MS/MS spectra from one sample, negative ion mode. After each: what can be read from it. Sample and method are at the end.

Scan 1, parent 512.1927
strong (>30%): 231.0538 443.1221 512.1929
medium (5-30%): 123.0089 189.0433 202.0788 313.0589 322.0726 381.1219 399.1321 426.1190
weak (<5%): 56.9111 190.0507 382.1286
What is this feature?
Formula only (level 4): C27H31NO9, [M-H]-.
Assigned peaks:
512.1929 = C27H30NO9- (precursor)
443.1221 = C22H21NO9-•
426.1190 = C22H20NO8- (C5H10O lost)
399.1321 = C21H21NO7-•
382.1286 = C21H20NO6-
381.1219 = C21H19NO6-•
322.0726 = C18H12NO5-
231.0538 = C12H9NO4-•
190.0507 = C10H8NO3-
189.0433 = C10H7NO3-•

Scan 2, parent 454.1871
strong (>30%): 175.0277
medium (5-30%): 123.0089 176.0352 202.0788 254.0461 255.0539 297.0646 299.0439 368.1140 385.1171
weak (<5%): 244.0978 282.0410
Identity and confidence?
Likely formula C25H29NO7 ([M-H]-, ion C25H28NO7-). Confidence 0.74.
Assigned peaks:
368.1140 = C20H18NO6- (C5H10O lost)
299.0439 = C15H9NO6-•
282.0410 = C15H8NO5-
254.0461 = C14H8NO4-
244.0978 = C14H14NO3-
176.0352 = C9H6NO3-
175.0277 = C9H5NO3-•

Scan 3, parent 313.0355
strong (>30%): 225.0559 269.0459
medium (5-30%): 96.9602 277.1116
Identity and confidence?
Ion formula C16H9O7-; adduct and structure open. Confidence 0.98.
Assigned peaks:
269.0459 = C15H9O5- (CO2 lost)
225.0559 = C14H9O3- (C2O4 lost)

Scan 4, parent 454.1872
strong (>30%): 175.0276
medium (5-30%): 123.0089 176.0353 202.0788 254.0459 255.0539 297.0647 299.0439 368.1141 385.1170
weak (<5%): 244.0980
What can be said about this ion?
Likely formula C25H29NO7 ([M-H]-, ion C25H28NO7-). Confidence 0.74.
Assigned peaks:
368.1141 = C20H18NO6- (C5H10O lost)
299.0439 = C15H9NO6-•
254.0459 = C14H8NO4-
244.0980 = C14H14NO3-
176.0353 = C9H6NO3-
175.0276 = C9H5NO3-•

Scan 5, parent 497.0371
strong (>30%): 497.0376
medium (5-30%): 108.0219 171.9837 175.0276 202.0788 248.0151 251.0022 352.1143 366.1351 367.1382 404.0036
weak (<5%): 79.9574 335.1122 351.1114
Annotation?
Ion formula C24H17O8S2-; adduct and structure open. Confidence 0.99.
Assigned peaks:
497.0376 = C24H17O8S2- (precursor)
404.0036 = C18H12O7S2-•
251.0022 = C11H7O5S-
248.0151 = C12H8O4S-•
171.9837 = C6H4O4S-•
108.0219 = C6H4O2-•
